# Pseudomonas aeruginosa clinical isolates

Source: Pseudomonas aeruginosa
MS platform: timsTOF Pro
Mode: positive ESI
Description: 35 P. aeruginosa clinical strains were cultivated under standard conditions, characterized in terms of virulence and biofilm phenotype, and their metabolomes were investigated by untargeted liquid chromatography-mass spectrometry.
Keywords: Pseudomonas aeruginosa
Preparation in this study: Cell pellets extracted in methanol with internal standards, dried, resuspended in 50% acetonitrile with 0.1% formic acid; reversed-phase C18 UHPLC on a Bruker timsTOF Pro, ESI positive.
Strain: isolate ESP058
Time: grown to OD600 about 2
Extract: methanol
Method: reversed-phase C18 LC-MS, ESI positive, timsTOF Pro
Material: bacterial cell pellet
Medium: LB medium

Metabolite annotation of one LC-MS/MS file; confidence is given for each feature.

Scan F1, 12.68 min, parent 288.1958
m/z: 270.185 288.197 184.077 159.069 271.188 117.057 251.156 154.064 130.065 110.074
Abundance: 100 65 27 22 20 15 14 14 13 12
label: [C18H24NO+ (H2O lost)] [C18H26NO2+ precursor] - [C10H9NO+•] - [C8H7N+•] - - [C9H8N+] -
Call: The ion is C18H26NO2+. (p = 0.95)

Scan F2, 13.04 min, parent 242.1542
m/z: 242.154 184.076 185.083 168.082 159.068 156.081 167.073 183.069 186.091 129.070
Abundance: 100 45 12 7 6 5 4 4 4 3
label: [C16H20NO+ precursor] [C12H10NO+ (C4H10 lost)] [C12H11NO+•] [C12H10N+ (C4H10O lost)] [C10H9NO+•] [C11H10N+ (C5H10O lost)] - - [C12H12NO+ (C4H8 lost)] [C10H9+]
Call: The ion is best explained as C16H20NO+.

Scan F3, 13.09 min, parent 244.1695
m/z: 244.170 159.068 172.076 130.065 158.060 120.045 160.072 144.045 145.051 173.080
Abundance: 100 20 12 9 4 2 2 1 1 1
label: [C16H22NO+ precursor] [C10H9NO+•] [C11H10NO+ (C5H12 lost)] [C9H8N+] [C10H8NO+ (C6H14 lost)] [C7H6NO+] - [C9H6NO+] - -
Call: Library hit: HHQ; C16H21NO; [M+H]+; CCCCCCCc1cc(=O)c2ccccc2[nH]1. Stereochemistry is not determined. Class: Organoheterocyclic compounds / Quinolines and derivatives.

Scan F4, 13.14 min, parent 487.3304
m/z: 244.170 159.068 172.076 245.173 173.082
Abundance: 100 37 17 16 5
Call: Unassigned.

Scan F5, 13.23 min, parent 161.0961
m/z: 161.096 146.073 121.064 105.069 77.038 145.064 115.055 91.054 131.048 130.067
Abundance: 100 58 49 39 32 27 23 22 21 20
label: [C11H13O+ precursor] [C10H10O+•] [C8H9O+ (C3H4 lost)] - [C6H5+ (C5H8O lost)] [C10H9O+ (CH4 lost)] [C9H7+ (C2H6O lost)] [C7H7+ (C4H6O lost)] - -
Call: The ion is C11H13O+. (p = 1.00)

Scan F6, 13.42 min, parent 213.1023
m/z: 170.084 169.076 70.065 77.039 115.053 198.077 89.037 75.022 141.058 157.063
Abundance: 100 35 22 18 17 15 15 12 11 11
label: [C11H10N2+•] [C11H9N2+ (C2H4O lost)] [C4H8N+] [C6H5+] [C9H7+ (C4H6N2O lost)] - - - [C10H7N+•] -
Call: C13H13N2O+; most likely C13H12N2O as [M+H]+. No structure assigned. (p = 0.91).
Ranked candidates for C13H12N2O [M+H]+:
- Harmine, COc1ccc2c(c1)[nH]c1c(C)nccc12, p=0.34
- 7-methoxy-1-methyl-2H-pyrido[3,4-b]indole, COc1ccc2c3cc[nH]c(C)c-3nc2c1, p=0.12
- COc1ccc2nc3c(C)[nH]ccc-3c2c1 (in silico), p=0.05
- other, p=0.49

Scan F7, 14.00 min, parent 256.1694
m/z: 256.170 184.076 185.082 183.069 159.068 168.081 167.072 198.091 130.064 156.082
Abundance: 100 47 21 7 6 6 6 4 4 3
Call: No annotation.

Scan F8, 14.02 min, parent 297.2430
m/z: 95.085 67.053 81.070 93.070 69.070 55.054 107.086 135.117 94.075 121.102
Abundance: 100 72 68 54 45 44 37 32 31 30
label: [C7H11+] [C5H7+] [C6H9+] [C7H9+] [C5H9+] [C4H7+] [C8H11+] [C10H15+] - [C9H13+]
Call: The ion is C18H33O3+. (p = 1.00)

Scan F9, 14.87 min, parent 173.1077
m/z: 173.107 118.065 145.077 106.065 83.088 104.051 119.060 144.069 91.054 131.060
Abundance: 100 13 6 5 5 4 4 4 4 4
label: [C11H13N2+ precursor] [C8H8N+ (C3H5N lost)] [C9H9N2+ (C2H4 lost)] [C7H8N+ (C4H5N lost)] - - [C7H7N2+ (C4H6 lost)] [C9H8N2+•] [C7H7+ (C4H6N2 lost)] [C8H7N2+ (C3H6 lost)]
Call: The ion is C11H13N2+. (p = 0.90)

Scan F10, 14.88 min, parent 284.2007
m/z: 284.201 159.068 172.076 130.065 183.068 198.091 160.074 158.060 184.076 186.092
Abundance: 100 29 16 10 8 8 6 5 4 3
label: [C19H26NO+ precursor] [C10H9NO+•] [C11H10NO+] [C9H8N+] - [C13H12NO+ (C6H14 lost)] - [C10H8NO+] [C12H10NO+] [C12H12NO+ (C7H14 lost)]
Call: C19H26NO+; most likely C19H25NO as [M+H]+. No structure assigned. Likely class: Quinolines and derivatives. (p = 0.97)

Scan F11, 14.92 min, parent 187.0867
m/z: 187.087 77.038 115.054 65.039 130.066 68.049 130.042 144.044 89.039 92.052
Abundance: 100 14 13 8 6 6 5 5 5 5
label: [C11H11N2O+ precursor] [C6H5+] [C9H7+ (C2H4N2O lost)] [C5H5+] [C9H8N+ (C2H3NO lost)] - [C9H6O+•] [C9H6NO+ (C2H5N lost)] [C7H5+ (C4H6N2O lost)] -
Call: C11H11N2O+; most likely C11H10N2O as [M+H]+. No structure assigned. (p = 0.95)

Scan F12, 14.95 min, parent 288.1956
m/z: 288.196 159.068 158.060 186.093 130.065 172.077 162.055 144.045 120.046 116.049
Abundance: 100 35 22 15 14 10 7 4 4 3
label: [C18H26NO2+ precursor] [C10H9NO+•] [C10H8NO+] - [C9H8N+] [C11H10NO+] [C9H8NO2+] [C9H6NO+] - [C8H6N+]
Call: The ion is C18H26NO2+. Likely class: Quinolines and derivatives. (p = 1.00)

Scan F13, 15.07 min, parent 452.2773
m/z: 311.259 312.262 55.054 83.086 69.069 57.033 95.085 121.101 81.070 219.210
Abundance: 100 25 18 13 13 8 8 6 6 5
label: [C19H35O3+] - [C4H7+] [C6H11+] - [C3H5O+] [C7H11+] [C9H13+] [C6H9+] [C16H27+]
Call: Level 3: LPE 16:1 | C21H42NO7P | [M+H]+.

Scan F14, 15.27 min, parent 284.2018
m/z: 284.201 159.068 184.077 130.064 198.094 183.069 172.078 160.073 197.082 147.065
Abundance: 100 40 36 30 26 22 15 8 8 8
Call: No annotation.

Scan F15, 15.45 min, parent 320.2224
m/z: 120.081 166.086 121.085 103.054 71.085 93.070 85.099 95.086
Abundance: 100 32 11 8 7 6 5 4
label: [C8H10N+ phenylalanine immonium] [C9H12NO2+] - [C8H7+] [C5H11+] - - [C7H11+]
Call: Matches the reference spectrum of Phe-C10:0. Formula C19H29NO3, ion [M+H]+, structure CCCCCCCCCC(=O)NC(Cc1ccccc1)C(=O)O.

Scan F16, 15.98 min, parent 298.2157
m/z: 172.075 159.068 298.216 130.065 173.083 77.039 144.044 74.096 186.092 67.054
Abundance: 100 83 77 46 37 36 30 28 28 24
label: [C11H10NO+] [C10H9NO+•] [C20H28NO+ precursor] [C9H8N+] [C11H11NO+•] [C6H5+] [C9H6NO+] [C4H12N+] [C12H12NO+] [C5H7+]
Call: The ion is C20H28NO+. (p = 0.92)

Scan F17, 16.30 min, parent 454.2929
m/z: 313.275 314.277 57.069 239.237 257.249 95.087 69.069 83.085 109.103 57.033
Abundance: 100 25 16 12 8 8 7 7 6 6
label: [C19H37O3+] - [C4H9+] [C16H31O+] [C16H33O2+] - [C5H9+] - - [C3H5O+]
Call: Level 3: LPE 16:0 | C21H44NO7P | [M+H]+.

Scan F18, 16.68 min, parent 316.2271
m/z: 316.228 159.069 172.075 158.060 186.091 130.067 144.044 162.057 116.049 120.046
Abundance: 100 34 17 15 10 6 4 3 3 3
label: [C20H30NO2+ precursor] [C10H9NO+•] [C11H10NO+] [C10H8NO+] [C12H12NO+] - [C9H6NO+] - [C8H6N+] -
Call: C20H30NO2+; most likely C20H29NO2 as [M+H]+. No structure assigned. Likely class: Quinolines and derivatives. (p = 0.97).
Ranked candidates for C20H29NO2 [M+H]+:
- 1-hydroxy-2-undecylquinolin-4-one, CCCCCCCCCCCc1cc(=O)c2ccccc2n1O, p=0.46
- other, p=0.54

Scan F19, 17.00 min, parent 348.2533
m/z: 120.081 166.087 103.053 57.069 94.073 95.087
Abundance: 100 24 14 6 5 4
label: [C8H10N+] [C9H12NO2+] [C8H7+] [C4H9+] - [C7H11+]
Call: Level 2: N-Dodecanoylphenylalanine | C21H33NO3 | [M+H]+ | CCCCCCCCCCCC(=O)NC(Cc1ccccc1)C(=O)O Chain, branch and double-bond positions are not determined.

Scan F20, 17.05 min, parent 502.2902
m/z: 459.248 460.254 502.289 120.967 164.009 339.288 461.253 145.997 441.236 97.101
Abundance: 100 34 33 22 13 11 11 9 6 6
label: [C21H41NaO7P+ (C2H5N lost)] - [C23H46NNaO7P+ precursor] - [C2H8NNaO4P+] - - [C2H6NNaO3P+] [C21H39NaO6P+ (C2H7NO lost)] [C7H13+]
Call: C23H46NNaO7P+; most likely C23H46NO7P as [M+Na]+. No structure assigned. (p = 0.96)

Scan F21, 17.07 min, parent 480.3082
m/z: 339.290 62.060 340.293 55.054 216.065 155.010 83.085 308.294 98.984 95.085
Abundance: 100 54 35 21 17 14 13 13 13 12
label: [C21H39O3+] [C2H8NO+] - [C4H7+] - [C3H8O5P+] [C6H11+] - [H4O4P+] [C7H11+]
Call: LPE 18:1, C23H46NO7P, [M+H]+; lysophosphatidylethanolamine by its class-specific fragments. Double-bond position and branching are not determined.

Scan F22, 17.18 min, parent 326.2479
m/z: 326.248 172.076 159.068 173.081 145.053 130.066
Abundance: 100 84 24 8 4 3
label: [C22H32NO+ precursor] [C11H10NO+] [C10H9NO+•] - - [C9H8N+]
Call: C22H32NO+; most likely C22H31NO as [M+H]+. No structure assigned. Likely class: Quinolines and derivatives. (p = 0.95).
Ranked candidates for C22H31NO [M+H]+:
- 2-[(E)-tridec-4-enyl]-1H-quinolin-4-one, CCCCCCCCC=CCCCc1cc(=O)c2ccccc2[nH]1, p=0.30
- other, p=0.70

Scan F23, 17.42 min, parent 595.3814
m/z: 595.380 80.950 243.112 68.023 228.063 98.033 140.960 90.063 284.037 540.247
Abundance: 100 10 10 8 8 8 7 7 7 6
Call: No confident match or formula.

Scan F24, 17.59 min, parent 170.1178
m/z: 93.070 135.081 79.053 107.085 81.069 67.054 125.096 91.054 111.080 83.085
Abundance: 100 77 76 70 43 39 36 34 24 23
label: [C7H9+ (C2H7NO2 lost)] [C9H11O+ (H2O + NH3 lost)] [C6H7+ (C3H9NO2 lost)] [C8H11+ (CH5NO2 lost)] [C6H9+ (C3H7NO2 lost)] [C5H7+] [C8H13O+ (CH3NO lost)] [C7H7+ (C2H9NO2 lost)] [C7H11O+ (C2H5NO lost)] [C6H11+ (C3H5NO2 lost)]
Call: The ion is C9H16NO2+. (p = 1.00)

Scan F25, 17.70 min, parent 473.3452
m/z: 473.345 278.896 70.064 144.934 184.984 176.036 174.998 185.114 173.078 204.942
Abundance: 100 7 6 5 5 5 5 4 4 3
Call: Unknown.

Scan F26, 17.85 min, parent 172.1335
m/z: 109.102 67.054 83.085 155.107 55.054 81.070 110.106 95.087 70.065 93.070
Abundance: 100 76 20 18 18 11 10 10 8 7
label: [C8H13+ (CH5NO2 lost)] [C5H7+] [C6H11+ (C3H7NO2 lost)] [C9H15O2+ (NH3 lost)] [C4H7+] [C6H9+ (C3H9NO2 lost)] - - - [C7H9+ (C2H9NO2 lost)]
Call: The ion is C9H18NO2+. (p = 1.00)

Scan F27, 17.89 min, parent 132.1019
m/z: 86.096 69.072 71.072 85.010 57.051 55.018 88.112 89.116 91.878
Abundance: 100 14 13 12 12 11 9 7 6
label: [C5H12N+ (CH2O2 lost)] - - - - [C3H3O+ (C3H11NO lost)] [C5H14N+ (CO2 lost)] - -
Call: C6H14NO2+; most likely C6H13NO2 as [M+H]+. No structure assigned. Likely class: Carboxylic acids and derivatives. (p = 0.97).
Ranked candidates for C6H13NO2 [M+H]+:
- Leucine, CC(C)CC(N)C(=O)O, p=0.34
- Norleucine, CCCCC(N)C(=O)O, p=0.04
- Isoleucine, CCC(C)C(N)C(=O)O, p=0.04
- other, p=0.58

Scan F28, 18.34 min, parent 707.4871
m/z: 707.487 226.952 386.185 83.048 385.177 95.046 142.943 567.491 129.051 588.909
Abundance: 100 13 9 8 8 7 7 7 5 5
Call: No confident match or formula.

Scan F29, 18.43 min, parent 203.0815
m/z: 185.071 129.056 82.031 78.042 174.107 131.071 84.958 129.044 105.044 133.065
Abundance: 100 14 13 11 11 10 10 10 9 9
label: [C11H9N2O+ (H2O lost)] - - - - - - [C8H5N2+ (C3H6O2 lost)] [C6H5N2+ (C5H6O2 lost)] [C9H9O+ (C2H2N2O lost)]
Call: C11H11N2O2+; most likely C11H10N2O2 as [M+H]+. No structure assigned. (p = 0.92).
Ranked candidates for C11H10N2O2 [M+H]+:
- Vasicinone, O=c1c2ccccc2nc2n1CCC2O, p=0.43
- other, p=0.57

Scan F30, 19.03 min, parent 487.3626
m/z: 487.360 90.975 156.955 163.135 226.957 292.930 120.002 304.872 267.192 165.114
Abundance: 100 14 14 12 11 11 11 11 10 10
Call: Unassigned.
